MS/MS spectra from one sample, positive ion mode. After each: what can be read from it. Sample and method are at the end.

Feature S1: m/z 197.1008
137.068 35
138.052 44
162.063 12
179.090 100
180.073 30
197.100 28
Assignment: [M+Na]+, C6H14N4O2, NC(N)=NCCCC(N)C(=O)O, Arginine [level 2]. Eluted at 34 s.
Annotated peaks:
  137.068 C5H10N2NaO+ (CH4N2O lost)
  138.052 C5H9NNaO2+ (CH5N3 lost)
  179.090 C6H12N4NaO+ (H2O lost)
  197.100 C6H14N4NaO2+ precursor

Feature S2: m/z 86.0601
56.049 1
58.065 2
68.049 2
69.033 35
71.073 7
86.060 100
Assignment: Best ion formula, uncertain: C4H8NO+. Estimated probability 0.88. Eluted at 38 s.
Annotated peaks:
  58.065 C3H8N+ (CO lost)
  68.049 C4H6N+ (H2O lost)
  69.033 C4H5O+ (NH3 lost)
  86.060 C4H8NO+ precursor

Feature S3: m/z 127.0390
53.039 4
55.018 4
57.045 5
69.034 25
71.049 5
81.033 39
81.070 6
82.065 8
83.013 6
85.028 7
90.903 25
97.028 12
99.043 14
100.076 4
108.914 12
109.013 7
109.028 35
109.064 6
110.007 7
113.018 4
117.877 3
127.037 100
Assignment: The ion is C6H7O3+. Estimated probability 0.99. Eluted at 38 s.
Annotated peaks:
  53.039 C4H5+ (C2H2O3 lost)
  55.018 C3H3O+ (C3H4O2 lost)
  69.034 C4H5O+ (C2H2O2 lost)
  71.049 C4H7O+ (C2O2 lost)
  81.033 C5H5O+ (CH2O2 lost)
  83.013 C4H3O2+ (C2H4O lost)
  85.028 C4H5O2+ (C2H2O lost)
  97.028 C5H5O2+ (CH2O lost)
  99.043 C5H7O2+ (CO lost)
  109.028 C6H5O2+ (H2O lost)
  127.037 C6H7O3+ precursor

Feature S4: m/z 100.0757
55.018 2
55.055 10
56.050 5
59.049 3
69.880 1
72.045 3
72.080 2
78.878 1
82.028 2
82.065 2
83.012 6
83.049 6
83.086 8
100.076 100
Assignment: The ion is C5H10NO+. Estimated probability 1.00. Eluted at 39 s.
Annotated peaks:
  55.018 C3H3O+ (C2H7N lost)
  55.055 C4H7+ (CH3NO lost)
  56.050 C3H6N+ (C2H4O lost)
  59.049 C3H7O+ (C2H3N lost)
  72.045 C3H6NO+ (C2H4 lost)
  72.080 C4H10N+ (CO lost)
  82.065 C5H8N+ (H2O lost)
  83.049 C5H7O+ (NH3 lost)
  100.076 C5H10NO+ precursor

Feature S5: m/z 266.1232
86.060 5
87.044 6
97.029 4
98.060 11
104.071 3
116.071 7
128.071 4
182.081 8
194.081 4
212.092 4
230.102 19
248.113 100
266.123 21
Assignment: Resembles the [M+H]+ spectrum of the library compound (O=CC(NCC(O)CO)C(O)C(O)C(O)CO, m/z 254.1234); the precursor differs by +C. Likely C10H19NO7, observed as [M+H]+. The formula is firmer than the structure. Eluted at 40 s.
Annotated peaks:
  86.060 C4H8NO+ (C6H12O6 lost)
  97.029 C5H5O2+ (C5H15NO5 lost)
  98.060 C5H8NO+ (C5H12O6 lost)
  104.071 C4H10NO2+ (C6H10O5 lost)
  116.071 C5H10NO2+ (C5H10O5 lost)
  128.071 C6H10NO2+ (C4H10O5 lost)
  182.081 C9H12NO3+ (CH8O4 lost)
  194.081 C10H12NO3+ (H8O4 lost)
  212.092 C10H14NO4+ (3 H2O lost)
  230.102 C10H16NO5+ (2 H2O lost)
  248.113 C10H18NO6+ (H2O lost)
  266.123 C10H20NO7+ precursor

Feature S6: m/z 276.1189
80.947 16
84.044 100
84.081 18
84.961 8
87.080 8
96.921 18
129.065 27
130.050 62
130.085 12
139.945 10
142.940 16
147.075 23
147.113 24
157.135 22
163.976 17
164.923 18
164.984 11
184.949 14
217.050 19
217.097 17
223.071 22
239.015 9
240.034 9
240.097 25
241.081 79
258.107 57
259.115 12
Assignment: The ion is C10H18N3O6+. Class: Carboxylic acids and derivatives. Estimated probability 0.99. Eluted at 41 s.
Annotated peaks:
  84.044 C4H6NO+ (C6H12N2O5 lost)
  84.081 C5H10N+ (C5H8N2O6 lost)
  87.080 C5H11O+ (C5H7N3O5 lost)
  129.065 C5H9N2O2+ (C5H9NO4 lost)
  130.050 C5H8NO3+ (C5H10N2O3 lost)
  130.085 C6H12NO2+ (C4H6N2O4 lost)
  147.113 C6H15N2O2+ (C4H3NO4 lost)
  223.071 C10H11N2O4+ (2 H2O + NH3 lost)
  240.097 C10H14N3O4+ (2 H2O lost)
  241.081 C10H13N2O5+ (H2O + NH3 lost)
  258.107 C10H16N3O5+ (H2O lost)

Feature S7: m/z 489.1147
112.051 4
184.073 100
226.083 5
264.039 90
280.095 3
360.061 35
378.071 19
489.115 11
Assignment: [M+H]+ of Citicoline (C14H26N4O11P2); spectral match. C[N+](C)(C)CCOP(=O)([O-])OP(=O)(O)OCC1OC(n2ccc(N)nc2=O)C(O)C1O. Eluted at 41 s.
Annotated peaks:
  112.051 C4H6N3O+ (piece *n1ccc(N)nc1=O)
  184.073 C5H15NO4P+ phosphocholine head group
  226.083 C7H17NO5P+
  360.061 C10H20NO9P2+ (C4H7N3O2 lost)
  378.071 C10H22NO10P2+ (C4H5N3O lost)
  489.115 C14H27N4O11P2+ precursor

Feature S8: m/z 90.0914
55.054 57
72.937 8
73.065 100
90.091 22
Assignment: The ion is C4H12NO+. Estimated probability 1.00. Eluted at 43 s.
Ranked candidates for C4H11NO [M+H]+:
  4-Amino-1-butanol, NCCCCO 12%
  other 88%
Annotated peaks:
  55.054 C4H7+ (H2O + NH3 lost)
  73.065 C4H9O+ (NH3 lost)
  90.091 C4H12NO+ precursor

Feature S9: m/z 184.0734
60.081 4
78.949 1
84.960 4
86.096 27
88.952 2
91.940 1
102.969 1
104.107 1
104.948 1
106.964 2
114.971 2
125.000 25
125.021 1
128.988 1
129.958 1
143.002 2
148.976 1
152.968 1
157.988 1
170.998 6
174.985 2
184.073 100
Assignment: The ion is C5H15NO4P+. Estimated probability 1.00. Eluted at 52 s.
Annotated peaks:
  60.081 C3H10N+ (C2H5O4P lost)
  86.096 C5H12N+ (H3PO4 lost)
  104.107 C5H14NO+ (HPO3 lost)
  125.000 C2H6O4P+ (C3H9N lost)
  184.073 C5H15NO4P+ precursor

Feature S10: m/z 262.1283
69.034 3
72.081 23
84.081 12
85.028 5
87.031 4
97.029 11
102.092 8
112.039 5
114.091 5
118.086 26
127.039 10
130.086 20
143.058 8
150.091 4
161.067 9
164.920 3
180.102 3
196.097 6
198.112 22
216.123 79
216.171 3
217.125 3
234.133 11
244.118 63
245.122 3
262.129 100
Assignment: The ion is C11H20NO6+. Estimated probability 1.00. Eluted at 66 s.
Annotated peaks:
  69.034 C4H5O+ (C7H15NO5 lost)
  72.081 C4H10N+ (C7H10O6 lost)
  84.081 C5H10N+ (C6H10O6 lost)
  85.028 C4H5O2+ (C7H15NO4 lost)
  97.029 C5H5O2+ (C6H15NO4 lost)
  102.092 C5H12NO+ (C6H8O5 lost)
  112.039 C5H6NO2+ (C6H14O4 lost)
  114.091 C6H12NO+ (C5H8O5 lost)
  118.086 C5H12NO2+ (C6H8O4 lost)
  127.039 C6H7O3+ (C5H13NO3 lost)
  130.086 C6H12NO2+ (C5H8O4 lost)
  150.091 C9H12NO+ (C2H8O5 lost)
  196.097 C10H14NO3+ (CH6O3 lost)
  198.112 C10H16NO3+ (CH2O2 + H2O lost)
  216.123 C10H18NO4+ (CH2O2 lost)
  234.133 C10H20NO5+ (CO lost)
  244.118 C11H18NO5+ (H2O lost)
  262.129 C11H20NO6+ precursor

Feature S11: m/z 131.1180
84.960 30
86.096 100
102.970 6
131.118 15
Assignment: Ion C6H15N2O+, likely [M+H]+ of C6H14N2O; structure open. Estimated probability 0.96. Eluted at 115 s.
Ranked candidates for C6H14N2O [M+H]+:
  isoleucinamide, CCC(C)C(N)C(N)=O 13%
  CC(C)CC(N)C(N)=O 6%
  2-[ethyl(methyl)amino]propanamide, CCN(C)C(C)C(N)=O 4%
  other 77%
Annotated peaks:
  86.096 C5H12N+ (CH3NO lost)
  131.118 C6H15N2O+ precursor

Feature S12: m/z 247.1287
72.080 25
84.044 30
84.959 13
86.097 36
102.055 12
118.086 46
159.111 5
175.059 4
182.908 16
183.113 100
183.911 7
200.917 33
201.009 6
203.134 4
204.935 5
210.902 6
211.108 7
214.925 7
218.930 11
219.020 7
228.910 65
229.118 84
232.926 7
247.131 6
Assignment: Ion C10H19N2O5+, likely [M+H]+ of C10H18N2O5; structure open. Estimated probability 0.99. Eluted at 116 s.
Ranked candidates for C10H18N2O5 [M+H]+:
  H-glu-val-oh, CC(C)C(NC(=O)C(N)CCC(=O)O)C(=O)O 34%
  other 66%
Annotated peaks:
  72.080 C4H10N+ (C6H9NO5 lost)
  84.044 C4H6NO+ (C6H13NO4 lost)
  86.097 C5H12N+ (C5H7NO5 lost)
  102.055 C4H8NO2+ (C6H11NO3 lost)
  118.086 C5H12NO2+ (C5H7NO3 lost)
  175.059 C7H11O5+ (C3H8N2 lost)
  183.113 C9H15N2O2+ (CH2O2 + H2O lost)
  211.108 C10H15N2O3+ (2 H2O lost)
  229.118 C10H17N2O4+ (H2O lost)
  247.131 C10H19N2O5+ precursor

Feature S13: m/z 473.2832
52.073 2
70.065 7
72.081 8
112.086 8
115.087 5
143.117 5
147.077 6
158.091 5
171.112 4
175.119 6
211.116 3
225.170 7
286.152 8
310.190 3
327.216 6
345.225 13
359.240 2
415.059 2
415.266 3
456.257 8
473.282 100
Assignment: Ion C19H37N8O6+, likely [M+H]+ of C19H36N8O6; structure open. Estimated probability 0.98. Eluted at 129 s.
Ranked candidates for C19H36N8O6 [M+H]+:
  CC(NC(=O)C(N)C(C)C)C(=O)NC(CCCNC(=N)N)C(=O)NC(CCC(N)=O)C(=O)O (in silico) 11%
  other 89%
Annotated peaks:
  70.065 C4H8N+
  72.081 C4H10N+
  112.086 C5H10N3+
  115.087 C5H11N2O+
  147.077 C5H11N2O3+
  158.091 C6H12N3O2+
  171.112 C8H15N2O2+
  175.119 C6H15N4O2+
  225.170 C11H21N4O+
  286.152 C13H22N2O5+•
  310.190 C17H22N6+•
  345.225 C14H29N6O4+ (C5H8N2O2 lost)
  359.240 C15H31N6O4+ (C4H6N2O2 lost)
  415.266 C18H35N6O5+ (CH2N2O lost)
  456.257 C19H34N7O6+ (NH3 lost)
  473.282 C19H37N8O6+ precursor

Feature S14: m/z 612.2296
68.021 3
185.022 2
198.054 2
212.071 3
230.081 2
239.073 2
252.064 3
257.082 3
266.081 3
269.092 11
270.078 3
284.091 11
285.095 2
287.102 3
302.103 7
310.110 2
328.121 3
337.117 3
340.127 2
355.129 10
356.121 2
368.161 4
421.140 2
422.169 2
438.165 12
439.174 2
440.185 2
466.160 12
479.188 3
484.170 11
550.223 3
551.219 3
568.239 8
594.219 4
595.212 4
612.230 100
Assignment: Level 4: C28H28F3N9O4 | [M+H]+. Eluted at 175 s.
Annotated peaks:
  302.103 C17H12N5O+
  328.121 C13H16F2N5O3+
  422.169 C16H21FN9O4+ (C12H8F2 lost)
  439.174 C24H22F3N4O+ (C4H7N5O3 lost)
  440.185 C18H24F2N7O4+ (C10H5FN2 lost)
  466.160 C23H19F3N7O+ (C5H10N2O3 lost)
  484.170 C23H21F3N7O2+ (C5H8N2O2 lost)
  550.223 C27H28F2N8O3+•
  551.219 C26H27F2N9O3+•
  568.239 C27H29F3N9O2+ (CO2 lost)
  594.219 C28H27F3N9O3+ (H2O lost)
  612.230 C28H29F3N9O4+ precursor

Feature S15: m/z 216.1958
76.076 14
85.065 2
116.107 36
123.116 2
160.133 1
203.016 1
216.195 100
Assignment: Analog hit: 4-Hydroxy-1-(2-hydroxyethyl)-2,2,6,6-tetramethylpiperidine | CC1(C)CC(O)CC(C)(C)N1CCO | [M+H]+ | delta +14.0157 | +CH2. That gives C12H25NO2 ([M+H]+). The link is tentative. Eluted at 205 s.
Annotated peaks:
  76.076 C3H10NO+ (C9H16O lost)
  85.065 C5H9O+ (C7H17NO lost)
  116.107 C6H14NO+ (C6H12O lost)
  123.116 C9H15+ (C3H11NO2 lost)
  216.195 C12H26NO2+ precursor

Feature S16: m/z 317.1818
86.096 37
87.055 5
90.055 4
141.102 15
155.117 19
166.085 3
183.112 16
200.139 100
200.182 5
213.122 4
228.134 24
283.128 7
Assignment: Ion C13H25N4O5+, likely [M+H]+ of C13H24N4O5; structure open. Estimated probability 0.99. Eluted at 226 s.
Ranked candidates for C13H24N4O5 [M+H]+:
  Asn-Ile-Ala, CCC(C)C(NC(=O)C(N)CC(N)=O)C(=O)NC(C)C(=O)O 41%
  Asn-Leu-Ala, CC(C)CC(NC(=O)C(N)CC(N)=O)C(=O)NC(C)C(=O)O 7%
  other 52%
Annotated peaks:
  86.096 C5H12N+
  87.055 C3H7N2O+
  90.055 C3H8NO2+
  141.102 C7H13N2O+ (C6H12N2O4 lost)
  155.117 C8H15N2O+ (C5H10N2O4 lost)
  183.112 C9H15N2O2+ (C4H10N2O3 lost)
  200.139 C9H18N3O2+ (C4H7NO3 lost)
  213.122 C10H17N2O3+ (C3H8N2O2 lost)
  228.134 C10H18N3O3+ (C3H7NO2 lost)

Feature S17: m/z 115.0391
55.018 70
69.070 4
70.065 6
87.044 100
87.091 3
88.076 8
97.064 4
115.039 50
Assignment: The ion is C5H7O3+. Estimated probability 1.00. Eluted at 231 s.
Ranked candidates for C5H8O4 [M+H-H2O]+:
  Glutaric acid, O=C(O)CCCC(=O)O 18%
  4-Methoxy-4-oxobutanoic acid, COC(=O)CCC(=O)O 5%
  other 77%
Annotated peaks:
  55.018 C3H3O+ (C2H4O2 lost)
  87.044 C4H7O2+ (CO lost)
  115.039 C5H7O3+ precursor

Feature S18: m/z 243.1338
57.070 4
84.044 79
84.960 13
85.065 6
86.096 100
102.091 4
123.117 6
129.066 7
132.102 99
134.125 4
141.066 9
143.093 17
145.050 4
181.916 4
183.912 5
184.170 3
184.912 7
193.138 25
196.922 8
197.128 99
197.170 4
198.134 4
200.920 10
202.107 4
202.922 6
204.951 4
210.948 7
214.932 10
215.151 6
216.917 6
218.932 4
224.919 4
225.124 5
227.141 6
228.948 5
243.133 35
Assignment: The ion is C11H19N2O4+. Estimated probability 1.00. Eluted at 239 s.
Ranked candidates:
  Pyroglutamylleucine, CC(C)CC(NC(=O)C1CCC(=O)N1)C(=O)O as [M+H]+ 22%
  CC(C)CC1NC(=O)C(CCC(=O)O)NC1=O as [M+H]+ 11%
  Glu-Leu, CC(C)CC(NC(=O)C(N)CCC(=O)O)C(=O)O as [M+H-H2O]+ 6%
  PyroglutamylIsoleucine, CCC(C)C(NC(=O)C1CCC(=O)N1)C(=O)O as [M+H]+ 4%
  other 57%
Annotated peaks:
  84.044 C4H6NO+ (C7H13NO3 lost)
  85.065 C5H9O+ (C6H10N2O3 lost)
  86.096 C5H12N+ (C6H7NO4 lost)
  123.117 C9H15+ (C2H4N2O4 lost)
  129.066 C5H9N2O2+ (C6H10O2 lost)
  132.102 C6H14NO2+ (C5H5NO2 lost)
  141.066 C6H9N2O2+ (C5H10O2 lost)
  197.128 C10H17N2O2+ (CH2O2 lost)
  243.133 C11H19N2O4+ precursor

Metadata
Sample origin: Mus musculus
MS platform: Q Exactive HF
Study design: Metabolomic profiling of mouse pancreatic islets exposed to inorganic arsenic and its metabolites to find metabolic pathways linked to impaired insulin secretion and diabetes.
Sample: material: pancreatic islets
Dataset: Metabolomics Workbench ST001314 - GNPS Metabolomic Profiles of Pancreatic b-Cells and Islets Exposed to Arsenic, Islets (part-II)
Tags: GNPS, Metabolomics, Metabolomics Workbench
